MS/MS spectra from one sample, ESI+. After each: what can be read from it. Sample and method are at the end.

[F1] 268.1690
145.052=119 (C9H7NO+•)
159.068=524 (C10H9NO+•)
160.074=72 (C10H10NO+)
172.075=241 (C11H10NO+)
173.084=39
183.067=448 (C12H9NO+•)
184.075=398 (C12H10NO+)
185.082=158 (C12H11NO+•)
186.091=49 (C12H12NO+)
196.075=215 (C13H10NO+)
197.082=144 (C13H11NO+•)
198.090=195 (C13H12NO+)
199.094=47
210.091=754 (C14H12NO+)
211.097=357
212.103=57
224.107=71 (C15H14NO+)
268.169=1000 (C18H22NO+ precursor)
Which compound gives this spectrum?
C18H22NO+ fits the precursor and fragments; [M+H]+ of C18H21NO. Structure not assigned. Elutes at 349 s.

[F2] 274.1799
144.044=69
146.059=37 (C9H8NO+)
147.067=32
158.059=37 (C10H8NO+)
159.067=702 (C10H9NO+•)
160.071=71
161.077=18
162.055=174 (C9H8NO2+)
172.075=134 (C11H10NO+)
173.081=38
175.062=359 (C10H9NO2+•)
186.092=136
187.096=35
188.069=66 (C11H10NO2+)
202.086=31
214.124=17
243.155=17
274.179=1000 (C17H24NO2+ precursor)
Identity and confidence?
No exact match. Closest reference: 2-Nonylquinolin-4(1h)-One, CCCCCCCCCc1cc(=O)c2ccccc2[nH]1 ([M+H]+ 272.2009), shifted by +1.9793 (+O -CH2). Ion C17H24NO2+, neutral C17H23NO2. The link is tentative. Elutes at 350 s.

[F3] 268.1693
145.052=129 (C9H7NO+•)
158.059=38 (C10H8NO+)
159.068=446 (C10H9NO+•)
160.074=67 (C10H10NO+)
172.075=163 (C11H10NO+)
183.068=477 (C12H9NO+•)
184.075=391 (C12H10NO+)
185.081=107 (C12H11NO+•)
186.091=47 (C12H12NO+)
196.075=239 (C13H10NO+)
197.083=169 (C13H11NO+•)
198.091=182 (C13H12NO+)
199.098=43
210.091=777 (C14H12NO+)
211.098=344 (C14H13NO+•)
212.104=53
224.108=53
268.169=1000 (C18H22NO+ precursor)
Which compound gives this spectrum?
C18H22NO+ fits the precursor and fragments; [M+H]+ of C18H21NO. Structure not assigned. Elutes at 351 s.

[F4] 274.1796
144.044=80 (C9H6NO+)
146.061=18
147.068=34
158.060=68 (C10H8NO+)
159.068=630 (C10H9NO+•)
160.072=68
162.055=168 (C9H8NO2+)
172.075=141 (C11H10NO+)
173.080=17
175.062=215 (C10H9NO2+•)
186.090=228 (C12H12NO+)
188.071=44 (C11H10NO2+)
200.107=36 (C13H14NO+)
202.087=23 (C12H12NO2+)
214.122=27 (C14H16NO+)
242.154=20 (C16H20NO+)
256.170=31
274.180=1000 (C17H24NO2+ precursor)
What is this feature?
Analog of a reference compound (CCCCCC=CCc1c(C)c(O)c2ccccc2[n+]1[O-]); mass difference -12.0000, -C. That gives C17H23NO2 ([M+H]+). The link is tentative. Elutes at 351 s.

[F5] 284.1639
146.060=241 (C9H8NO+)
147.068=136
158.061=124
159.068=269 (C10H9NO+•)
160.075=119 (C10H10NO+)
174.056=229
175.062=1000 (C10H9NO2+•)
183.070=115
184.075=323 (C12H10NO+)
186.055=152 (C11H8NO2+)
188.069=331 (C11H10NO2+)
196.075=809 (C13H10NO+)
198.091=117 (C13H12NO+)
200.071=116 (C12H10NO2+)
210.092=285
224.106=217 (C15H14NO+)
238.123=130 (C16H16NO+)
284.164=594 (C18H22NO2+ precursor)
Which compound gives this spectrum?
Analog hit: a known compound | CCCCCC=CCc1c(C)c(O)c2ccccc2[n+]1[O-] | [M+H]+ | delta -2.0157 | -H2. So [M+H]+ of C18H21NO2. The scaffold is a hypothesis. Elutes at 353 s.

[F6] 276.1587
98.973=28
132.041=68
138.034=27
146.059=58 (C9H8NO+)
147.067=35
149.058=42 (C9H9O2+)
174.056=37
175.062=1000 (C10H9NO2+•)
176.066=121
178.051=48
188.070=235 (C11H10NO2+)
189.079=43
193.026=46
194.037=26
202.087=183 (C12H12NO2+)
203.092=53
258.145=28
276.158=484 (C16H22NO3+ precursor)
Best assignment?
Likely formula C16H21NO3 ([M+H]+, ion C16H22NO3+). Likely class: Quinolines and derivatives. (p = 0.95). Elutes at 357 s.
Possible structures for C16H21NO3 [M+H]+ (probability): CCCCCCCc1c(O)c(O)c2ccccc2[n+]1[O-] (in silico) (10%); 3-hydroxy-2-(7-hydroxyheptyl)-1H-quinolin-4-one, OCCCCCCCc1nc2ccccc2c(O)c1O (in silico) (3%); none of these (87%)

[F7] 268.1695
145.054=64
158.058=88
159.068=945 (C10H9NO+•)
160.075=110 (C10H10NO+)
172.075=249 (C11H10NO+)
173.083=48
183.068=410 (C12H9NO+•)
184.075=332 (C12H10NO+)
185.083=137 (C12H11NO+•)
186.090=53 (C12H12NO+)
196.076=182 (C13H10NO+)
197.083=107 (C13H11NO+•)
198.091=105 (C13H12NO+)
199.098=56
210.091=563 (C14H12NO+)
211.097=225
212.103=58
268.169=1000 (C18H22NO+ precursor)
Best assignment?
C18H22NO+ fits the precursor and fragments; [M+H]+ of C18H21NO. Structure not assigned. Elutes at 358 s.

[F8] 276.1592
146.060=35
147.067=67
156.011=24
174.056=41
175.062=1000 (C10H9NO2+•)
176.067=72
188.071=185 (C11H10NO2+)
189.077=32
193.030=62
194.033=28
202.087=144 (C12H12NO2+)
203.095=28
216.101=24
217.109=28
233.138=24
258.150=70
274.181=46
276.159=336 (C16H22NO3+ precursor)
Identity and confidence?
Likely formula C16H21NO3 ([M+H]+, ion C16H22NO3+). (p = 0.95). Elutes at 359 s.
Possible structures for C16H21NO3 [M+H]+ (probability): CCCCCCCc1c(O)c(O)c2ccccc2[n+]1[O-] (in silico) (10%); 3-hydroxy-2-(7-hydroxyheptyl)-1H-quinolin-4-one, OCCCCCCCc1nc2ccccc2c(O)c1O (in silico) (3%); none of these (87%)

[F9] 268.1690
145.051=63
158.059=83 (C10H8NO+)
159.067=688 (C10H9NO+•)
160.073=67
172.075=180 (C11H10NO+)
183.067=282 (C12H9NO+•)
184.075=266 (C12H10NO+)
185.083=72 (C12H11NO+•)
186.090=38 (C12H12NO+)
196.076=169 (C13H10NO+)
197.083=98 (C13H11NO+•)
198.091=117 (C13H12NO+)
199.098=51
210.091=537 (C14H12NO+)
211.098=206 (C14H13NO+•)
212.105=63 (C14H14NO+)
224.107=38 (C15H14NO+)
268.169=1000 (C18H22NO+ precursor)
Best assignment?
Formula C18H21NO ([M+H]+), rings plus double bonds: 9. No structure assigned. Elutes at 360 s.

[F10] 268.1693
145.052=89 (C9H7NO+•)
156.081=26 (C11H10N+)
158.060=58 (C10H8NO+)
159.068=583 (C10H9NO+•)
160.073=68
172.075=113 (C11H10NO+)
183.068=310 (C12H9NO+•)
184.075=234 (C12H10NO+)
185.082=70 (C12H11NO+•)
196.075=191 (C13H10NO+)
197.082=105 (C13H11NO+•)
198.091=96 (C13H12NO+)
210.091=638 (C14H12NO+)
211.098=257 (C14H13NO+•)
212.104=59
224.107=61 (C15H14NO+)
225.114=33
268.169=1000 (C18H22NO+ precursor)
What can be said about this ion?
Precursor ion composition C18H22NO+; no structure assigned. Elutes at 362 s.

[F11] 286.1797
144.044=43 (C9H6NO+)
146.059=85 (C9H8NO+)
158.060=109 (C10H8NO+)
159.067=158 (C10H9NO+•)
160.074=61 (C10H10NO+)
162.054=72 (C9H8NO2+)
172.075=73 (C11H10NO+)
174.054=75 (C10H8NO2+ (*c1c(C)c(O)c2ccccc2[n+]1[O-]))
175.062=314 (C10H9NO2+•)
184.075=182 (C12H10NO+)
185.081=60
186.055=55 (C11H8NO2+)
188.070=68 (C11H10NO2+ (*Cc1c(C)c(O)c2ccccc2[n+]1[O-]))
198.091=260 (C13H12NO+)
199.096=39
212.107=50 (C14H14NO+)
240.138=43 (C16H18NO+)
286.180=1000 (C18H24NO2+ precursor)
Best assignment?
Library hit: CCCCCC=CCc1c(C)c(O)c2ccccc2[n+]1[O-]; C18H23NO2; [M+H]+. Elutes at 363 s.

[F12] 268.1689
145.051=91 (C9H7NO+•)
158.060=53 (C10H8NO+)
159.067=621 (C10H9NO+•)
160.073=58
172.075=123 (C11H10NO+)
183.067=311 (C12H9NO+•)
184.074=232 (C12H10NO+)
185.081=65
196.075=208 (C13H10NO+)
197.082=105 (C13H11NO+•)
198.090=109 (C13H12NO+)
199.097=25
210.091=650 (C14H12NO+)
211.097=257 (C14H13NO+•)
212.104=52
224.106=53 (C15H14NO+)
225.113=34
268.169=1000 (C18H22NO+ precursor)
Best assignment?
Level 4: C18H22NO+. Elutes at 364 s.

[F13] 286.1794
146.059=67 (C9H8NO+)
158.060=135 (C10H8NO+)
159.067=184 (C10H9NO+•)
162.055=69 (C9H8NO2+)
172.075=87 (C11H10NO+)
174.054=82 (C10H8NO2+ (*c1c(C)c(O)c2ccccc2[n+]1[O-]))
175.062=198 (C10H9NO2+•)
183.067=48 (C12H9NO+•)
184.075=261 (C12H10NO+)
185.081=86 (C12H11NO+•)
186.054=69 (C11H8NO2+)
188.069=47 (C11H10NO2+ (*Cc1c(C)c(O)c2ccccc2[n+]1[O-]))
198.090=338 (C13H12NO+)
199.095=68
212.106=71 (C14H14NO+)
226.122=50 (C15H16NO+)
240.138=51 (C16H18NO+)
286.179=1000 (C18H24NO2+ precursor)
Identity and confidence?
C18H23NO2, [M+H]+, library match (level 2). SMILES [n+]1([O-])c(CC=CCCCCC)c(C)c(O)c2ccccc21. Elutes at 364 s.

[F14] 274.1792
118.069=17
131.075=17
146.060=58 (C9H8NO+)
147.068=62 (C9H9NO+•)
158.061=16
159.065=23
161.079=35
162.077=18
174.056=19
175.062=537 (C10H9NO2+•)
176.067=52
178.053=18
188.071=102 (C11H10NO2+)
189.077=44
191.056=16
258.147=35 (C16H20NO2+)
272.192=16
274.179=1000 (C17H24NO2+ precursor)
What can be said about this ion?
Likely formula C17H23NO2 ([M+H]+, ion C17H24NO2+). (p = 0.95). Elutes at 365 s.
Possible structures for C17H23NO2 [M+H]+ (probability): 3-hydroxy-2-octyl-1H-quinolin-4-one, CCCCCCCCc1nc2ccccc2c(O)c1O (in silico) (10%); CCCCCCCc1[nH]c2ccccc2c(=O)c1OC (in silico) (3%); none of these (87%)

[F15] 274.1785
130.062=11
133.052=18
146.059=43 (C9H8NO+)
147.067=54 (C9H9NO+•)
149.074=12
159.070=13
160.077=13
161.074=29
175.062=494 (C10H9NO2+•)
176.066=59
186.091=13
188.071=67 (C11H10NO2+)
188.091=12
202.084=33 (C12H12NO2+)
216.098=11
258.149=29 (C16H20NO2+)
272.190=27
274.179=1000 (C17H24NO2+ precursor)
What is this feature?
Likely formula C17H23NO2 ([M+H]+, ion C17H24NO2+). (p = 0.96). Elutes at 366 s.
Possible structures for C17H23NO2 [M+H]+ (probability): 3-hydroxy-2-octyl-1H-quinolin-4-one, CCCCCCCCc1nc2ccccc2c(O)c1O (in silico) (10%); CCCCCCCc1[nH]c2ccccc2c(=O)c1OC (in silico) (3%); none of these (87%)

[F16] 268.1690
145.052=95
158.059=67 (C10H8NO+)
159.067=1000 (C10H9NO+•)
160.074=72
172.075=220 (C11H10NO+)
183.067=318 (C12H9NO+•)
184.074=289 (C12H10NO+)
185.082=76
186.090=50 (C12H12NO+)
196.075=199 (C13H10NO+)
197.082=90
198.090=146 (C13H12NO+)
199.097=42
210.091=673 (C14H12NO+)
211.097=281 (C14H13NO+•)
212.103=52
224.106=49 (C15H14NO+)
268.169=903 (C18H22NO+ precursor)
What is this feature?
Ion formula C18H22NO+; adduct and structure open. (p = 0.99). Elutes at 367 s.

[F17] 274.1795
79.052=12
132.081=14
134.059=12
146.061=41 (C9H8NO+)
147.069=43
159.065=18
160.071=13
161.075=13
174.057=13
175.062=606 (C10H9NO2+•)
176.067=33
178.049=23
188.069=90 (C11H10NO2+)
189.079=29
190.082=28
202.086=33 (C12H12NO2+)
216.103=18
274.179=1000 (C17H24NO2+ precursor)
What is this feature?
Likely formula C17H23NO2 ([M+H]+, ion C17H24NO2+). (p = 0.96). Elutes at 368 s.
Possible structures for C17H23NO2 [M+H]+ (probability): 3-hydroxy-2-octyl-1H-quinolin-4-one, CCCCCCCCc1nc2ccccc2c(O)c1O (in silico) (10%); CCCCCCCc1[nH]c2ccccc2c(=O)c1OC (in silico) (3%); none of these (87%)

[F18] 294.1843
91.058=14
123.117=14
159.067=355 (C10H9NO+•)
160.073=29
168.080=112 (C12H10N+)
170.058=19
172.074=158 (C11H10NO+)
173.082=41
184.075=978 (C12H10NO+)
185.082=1000 (C12H11NO+•)
186.088=115
198.090=20
199.096=14
200.107=19
211.100=28
224.109=31
240.134=29
294.184=258 (C20H24NO+ precursor)
Which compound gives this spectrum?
Formula C20H23NO ([M+H]+), rings plus double bonds: 10. No structure assigned. Elutes at 369 s.

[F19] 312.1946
105.032=94 (C7H5O+)
149.059=203 (C9H9O2+)
159.067=632 (C10H9NO+•)
159.093=98
160.073=189
172.074=269 (C11H10NO+)
173.085=107
175.061=243 (C10H9NO2+•)
188.071=103 (C11H10NO2+)
200.072=205
201.077=198 (C12H11NO2+•)
209.117=102
210.092=108 (C14H12NO+)
230.116=106 (C14H16NO2+)
238.121=123 (C16H16NO+)
268.095=91
296.299=95
312.194=1000 (C20H26NO2+ precursor)
Annotation?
Likely formula C20H25NO2 ([M+H]+, ion C20H26NO2+). (p = 0.91). Elutes at 370 s.
Possible structures for C20H25NO2 [M+H]+ (probability): CJ-13, CC(C)=CCCC(C)=CC(O)c1cc(=O)c2ccccc2n1C (45%); CCCCC=CC=CCCCc1cc(O)c2ccccc2[n+]1[O-] (in silico) (3%); none of these (52%)

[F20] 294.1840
158.061=10
159.067=235 (C10H9NO+•)
160.074=27
168.080=134 (C12H10N+)
169.082=15
170.060=12
172.074=123 (C11H10NO+)
173.083=18
184.075=986 (C12H10NO+)
185.082=1000 (C12H11NO+•)
186.086=139
187.090=13
196.075=14
198.092=24
200.106=12
210.093=13
224.108=12
294.184=315 (C20H24NO+ precursor)
Best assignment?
Ion C20H24NO+; neutral C20H23NO, RDBE 10; structure open. Elutes at 371 s.

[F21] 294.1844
159.068=246 (C10H9NO+•)
160.074=23
168.080=119 (C12H10N+)
169.084=13
172.075=90 (C11H10NO+)
173.082=19
184.075=987 (C12H10NO+)
185.082=1000 (C12H11NO+•)
186.087=132
196.075=16
198.090=29
210.091=14
212.105=21
294.184=199 (C20H24NO+ precursor)
What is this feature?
Formula only (level 4): C20H23NO, [M+H]+. Elutes at 372 s.

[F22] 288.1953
120.043=9 (C7H6NO+)
144.044=38 (C9H6NO+)
158.062=26
159.068=495 (C10H9NO+•)
160.072=45
162.055=121 (C9H8NO2+)
163.059=12
172.075=101 (C11H10NO+)
173.082=36
175.062=35
176.068=11
186.091=111 (C12H12NO+)
187.093=14
200.107=17 (C13H14NO+)
214.123=19
228.137=14 (C15H18NO+)
270.187=19
288.195=1000 (C18H26NO2+ precursor)
What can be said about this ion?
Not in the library, but it fragments like a known compound (CCCCCCCCCc1c(C)c(O)c2ccccc2[n+]1[O-]) offset by -14.0157 = -CH2. Formula C18H25NO2, [M+H]+. Probably one CH2 fewer (demethylated form or lower homolog); the site is not known. The scaffold is a hypothesis. Elutes at 374 s.

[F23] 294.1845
159.068=89
160.071=11
168.079=101 (C12H10N+)
169.086=11
172.076=41 (C11H10NO+)
183.066=15
184.075=990 (C12H10NO+)
185.082=1000 (C12H11NO+•)
186.087=137
196.074=15
210.092=21
212.106=13
294.184=261 (C20H24NO+ precursor)
What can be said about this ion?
Level 4: C20H23NO | [M+H]+. Elutes at 374 s.

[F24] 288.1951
120.043=8
130.065=8
144.044=44 (C9H6NO+)
158.059=22 (C10H8NO+)
159.067=511 (C10H9NO+•)
160.071=53
162.054=116 (C9H8NO2+)
163.058=7
172.075=106 (C11H10NO+)
173.081=21
175.062=30
186.091=106 (C12H12NO+)
187.094=11
200.106=17
214.122=17
228.138=10
270.185=24 (C18H24NO+)
288.195=1000 (C18H26NO2+ precursor)
Identity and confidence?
Ion formula C18H26NO2+; adduct and structure open. (p = 1.00). Elutes at 375 s.

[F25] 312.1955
130.063=31
156.083=39
158.059=411 (C10H8NO+)
159.066=100
160.074=30
172.075=98 (C11H10NO+)
175.060=33
184.075=522 (C12H10NO+)
185.080=109
186.054=1000 (C11H8NO2+)
187.058=86
188.064=43
200.070=30
201.077=96
238.123=32
266.154=29
294.183=25
312.196=557 (C20H26NO2+ precursor)
What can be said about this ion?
Best formula C20H25NO2 as [M+H]+; not identified further. Elutes at 382 s.

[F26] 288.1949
144.047=40
146.060=49 (C9H8NO+)
147.063=27
158.063=21
159.067=479 (C10H9NO+•)
160.070=34
162.055=107 (C9H8NO2+)
172.076=70 (C11H10NO+)
173.084=18
174.055=27
175.062=178 (C10H9NO2+•)
176.066=67
177.071=25
186.091=77 (C12H12NO+)
214.121=24 (C14H16NO+)
270.184=20 (C18H24NO+)
286.182=27
288.195=1000 (C18H26NO2+ precursor)
Best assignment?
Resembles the [M+H]+ spectrum of a known compound (CCCCCCCCCc1c(C)c(O)c2ccccc2[n+]1[O-], m/z 302.2115); the precursor differs by -CH2. So [M+H]+ of C18H25NO2. Treat the relationship as a lead only. Elutes at 384 s.

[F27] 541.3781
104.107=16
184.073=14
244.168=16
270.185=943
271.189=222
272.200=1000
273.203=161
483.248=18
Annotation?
No confident match or formula. Elutes at 384 s.

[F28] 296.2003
95.085=35
159.068=935 (C10H9NO+•)
160.072=123
172.074=126 (C11H10NO+)
173.081=40
183.069=80
184.075=245 (C12H10NO+)
185.082=163 (C12H11NO+•)
186.089=64
196.077=32
197.083=27
198.090=168 (C13H12NO+)
199.096=42
210.091=76 (C14H12NO+)
211.098=35
212.106=37
224.106=38 (C15H14NO+)
296.200=1000 (C20H26NO+ precursor)
What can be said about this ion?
Ion formula C20H26NO+; adduct and structure open. Likely class: Quinolines and derivatives. (p = 0.99). Elutes at 385 s.

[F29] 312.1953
130.066=30
158.060=449 (C10H8NO+)
159.066=110 (C10H9NO+•)
172.076=67 (C11H10NO+)
176.071=37
183.066=41
184.075=477 (C12H10NO+)
185.081=77
186.055=1000 (C11H8NO2+)
187.058=111
188.069=28
196.075=33
198.091=38
200.070=78 (C12H10NO2+)
201.077=99
202.084=31
238.122=23
312.195=487 (C20H26NO2+ precursor)
Best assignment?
Ion C20H26NO2+; neutral C20H25NO2, RDBE 9; structure open. Elutes at 385 s.

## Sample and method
Source: Pseudomonas aeruginosa
Instrument: impact
Sample: setting: static 24-well plate, 37 C; porcine gastric mucin % w/v: 1; strain: PAO1; medium: ASMDM artificial sputum medium; time: 72 h
Study: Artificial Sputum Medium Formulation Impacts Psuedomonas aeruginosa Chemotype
